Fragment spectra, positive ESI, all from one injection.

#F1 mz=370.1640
Strong [above 33% of base peak]: 370.1650 [precursor]
Medium [8-33%]: 286.0707 [C15H12NO5+], 312.0847 [C17H14NO5+], 340.1192 [C19H18NO5+]
Weak [below 8%]: 210.0566 [C13H8NO2+], 228.0652 [C13H10NO3+], 230.0872, 240.0651 [C14H10NO3+], 242.0449 [C13H8NO4+], 252.0680, 256.0598 [C14H10NO4+], 257.0640, 258.0783, 271.0498, 272.0480, 273.0631, 284.0541 [C15H10NO5+], 287.0799, 297.0616, 298.0706 [C16H12NO5+], 299.0711, 308.0877, 309.0962, 310.0730, 313.0943, 324.0835, 341.1216, 354.1325 [C20H20NO5+]
C21H24NO5+; most likely C21H23NO5 as [M+H]+. No structure assigned. Class: Quinolines and derivatives. Confidence 0.95. It comes off at 7.3 min.

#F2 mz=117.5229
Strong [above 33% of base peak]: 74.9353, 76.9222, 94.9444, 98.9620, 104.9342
No annotation. It comes off at 12.7 min.

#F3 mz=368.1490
Strong [above 33% of base peak]: 368.1494 [precursor]
Medium [8-33%]: 338.0997 [C19H16NO5+]
Weak [below 8%]: 124.9372, 243.0987, 256.0595 [C14H10NO4+], 277.0751, 280.0586 [C16H10NO4+], 282.1153, 292.0982 [C18H14NO3+], 294.0791, 298.0694 [C16H12NO5+], 299.0742, 307.0820, 310.0716 [C17H12NO5+], 310.1083 [C18H16NO4+], 312.0869 [C17H14NO5+], 313.0904, 320.0876, 321.1034, 323.0783, 324.0826, 324.1264, 334.1049 [C20H16NO4+], 335.1134, 339.1071, 350.1338, 352.1184 [C20H18NO5+], 353.1174
C21H22NO5+; most likely C21H21NO5 as [M+H]+. No structure assigned. Class: Quinolines and derivatives. Confidence 0.94. It comes off at 7.8 min.

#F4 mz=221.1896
Strong [above 33% of base peak]: 203.1792 [C15H23+], 221.1908 [precursor]
Medium [8-33%]: 95.0852 [C7H11+], 119.0850 [C9H11+], 133.1014 [C10H13+], 135.1155 [C10H15+], 147.1131, 149.1317 [C11H17+]
Weak [below 8%]: 79.0560, 85.0655 [C5H9O+], 107.0874, 109.1003 [C8H13+], 119.0621, 123.1179 [C9H15+], 136.1237, 137.1271, 140.9579, 145.0986, 148.1230, 162.1396, 163.0282, 163.1503, 175.1464 [C13H19+], 176.9893, 188.1566, 194.9910, 197.0738, 204.1813
The ion is C15H25O+. Confidence 1.00. It comes off at 7.5 min.
Structure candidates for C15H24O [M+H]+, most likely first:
- 15% b-Caryophyllene oxide, C=C1CCC2OC2(C)CCC2C1CC2(C)C
- 85% not listed

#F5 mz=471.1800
Strong [above 33% of base peak]: 189.0550 [C11H9O3+], 203.0700 [C12H11O3+], 471.1810 [precursor]
Medium [8-33%]: 131.0482 [C9H7O+], 175.0383 [C10H7O3+], 187.0408, 190.0572, 215.0719 [C13H11O3+], 241.0845 [C15H13O3+], 255.1022 [C16H15O3+], 269.1154 [C17H17O3+], 283.1317 [C18H19O3+], 297.1482 [C19H21O3+], 349.0705 [C20H13O6+]
Weak [below 8%]: 147.0441 [C9H7O2+], 160.0480, 161.0585, 176.0430, 201.0562 [C12H9O3+], 204.0744, 213.0542, 217.0848 [C13H13O3+], 229.0831, 242.0984, 270.1190, 298.1516, 309.1496, 363.0779
C29H27O6+; most likely C29H26O6 as [M+H]+. No structure assigned. Class: Coumarins and derivatives. Confidence 0.92. It comes off at 6.7 min.

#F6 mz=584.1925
Strong [above 33% of base peak]: 244.0607 [C13H10NO4+], 272.0555 [C14H10NO5+], 274.0700 [C14H12NO5+], 584.1917 [precursor]
Medium [8-33%]: 255.0658 [C15H11O4+], 257.0807 [C15H13O4+], 273.0599, 313.1442 [C19H21O4+]
Weak [below 8%]: 104.0689, 107.0900, 163.1486 [C12H19+], 184.0356, 201.0489, 203.1800, 219.1772, 244.1870, 245.0612, 254.1207, 255.1193, 258.0893 [C18H12NO+], 264.9541, 271.9982, 275.0747, 345.1986, 345.2384, 405.0645, 557.3182, 582.1788
The ion is C33H30NO9+. Confidence 0.92. It comes off at 8.0 min.

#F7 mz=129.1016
Strong [above 33% of base peak]: 87.0912 [C4H11N2+], 129.1025 [precursor]
Weak [below 8%]: 88.0769 [C4H10NO+], 110.0946, 117.9810, 119.9771
C6H13N2O+; most likely C6H12N2O as [M+H]+. No structure assigned. Confidence 0.93. It comes off at 14.6 min.

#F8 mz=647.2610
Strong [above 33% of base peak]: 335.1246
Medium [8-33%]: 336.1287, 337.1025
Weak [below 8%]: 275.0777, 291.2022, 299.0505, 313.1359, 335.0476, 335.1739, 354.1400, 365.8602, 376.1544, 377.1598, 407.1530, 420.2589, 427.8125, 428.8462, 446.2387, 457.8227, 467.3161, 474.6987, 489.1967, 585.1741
The ion is C38H40NaO8+. Class: Coumarins and derivatives. Confidence 0.97. It comes off at 6.8 min.

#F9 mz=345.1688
Strong [above 33% of base peak]: 189.0536 [C11H9O3+], 243.1022 [C15H15O3+]
Medium [8-33%]: 131.0496 [C9H7O+], 159.0455, 173.0567, 244.1037, 345.1686
Weak [below 8%]: 117.0683, 118.0027, 128.0632, 158.9270, 173.0141, 175.0242, 182.0737, 187.0374 [C11H7O3+], 187.1176, 201.0535 [C12H9O3+], 212.0859, 217.1595 [C15H21O+], 229.0844, 261.1083, 269.0386, 281.9279, 295.1014, 297.0973, 320.9705, 330.0634, 343.1646
C20H25O5+; most likely C20H24O5 as [M+H]+. No structure assigned. Class: Coumarins and derivatives. Confidence 0.93. It comes off at 7.2 min.
Structure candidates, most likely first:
- 10% COc1ccc2ccc(=O)oc2c1CC(OC(=O)CC(C)C)C(C)(C)O as [M+H-H2O]+
- 6% C=C(C)C(COC(=O)CC(C)C)c1c(OC)ccc2ccc(=O)oc12 as [M+H]+
- 84% not listed

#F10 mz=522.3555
Strong [above 33% of base peak]: 104.1067 [C5H14NO+], 184.0734 [C5H15NO4P+], 522.3587 [precursor]
Medium [8-33%]: 189.0599, 229.0807, 258.1025, 261.0535, 284.0945, 306.8948, 355.0825, 367.1932, 386.4735, 454.6570, 466.8512, 484.0304, 494.8301
Weak [below 8%]: 197.1111, 293.0316, 311.0722, 338.8903, 363.9998, 395.4756, 397.8315, 403.9823, 498.8068, 499.9869, 505.2432, 513.0957
Fragments are those of a lysophosphatidylcholine. Mass fits LPC 18:1, C26H52NO7P, as [M+H]+. The chain is known only by its carbons and double bonds. It comes off at 7.6 min.

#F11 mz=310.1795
Strong [above 33% of base peak]: 105.0325 [C7H5O+], 121.0644 [C8H9O+], 242.1161 [C15H16NO2+], 310.1815 [precursor]
Medium [8-33%]: 243.1245, 251.0741
Weak [below 8%]: 90.9766, 91.0413, 93.0660, 95.0486, 118.1142, 122.0693, 147.0440, 186.0962, 213.0805, 241.1093, 244.1064, 244.1328, 248.0513, 257.0635, 262.0528, 267.0568, 267.0874, 269.0816, 289.0429, 290.8947, 294.1344, 308.1691
The ion is C20H24NO2+. Class: Benzene and substituted derivatives. Confidence 1.00. It comes off at 6.6 min.

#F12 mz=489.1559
Strong [above 33% of base peak]: 203.0709 [C12H11O3+], 245.0806 [C14H13O4+]
Medium [8-33%]: 175.0396 [C10H7O3+], 204.0738, 246.0879, 272.0518, 486.1554
Weak [below 8%]: 187.0398 [C11H7O3+], 189.0808, 191.0344, 203.0373, 217.0829, 230.0534, 242.0830, 243.1038, 244.0619, 245.0183, 245.1186, 247.0887, 259.0936, 260.1058, 273.0623 [C11H13O8+], 368.8890, 410.8483, 464.8746, 482.8990, 487.1641, 489.1583 [precursor]
The ion is C28H25O8+. Class: Coumarins and derivatives. Confidence 0.97. It comes off at 6.4 min.

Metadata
Species: Citrus sinensis
Acquired on: maXis 4G
Preparation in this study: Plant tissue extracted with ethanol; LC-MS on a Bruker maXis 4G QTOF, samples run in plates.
Run details: strain: Parson Brown; genotype: rootstock: Sour Orange; hlb disease rating: 1.5; material: Roots; health: Survivor
Study: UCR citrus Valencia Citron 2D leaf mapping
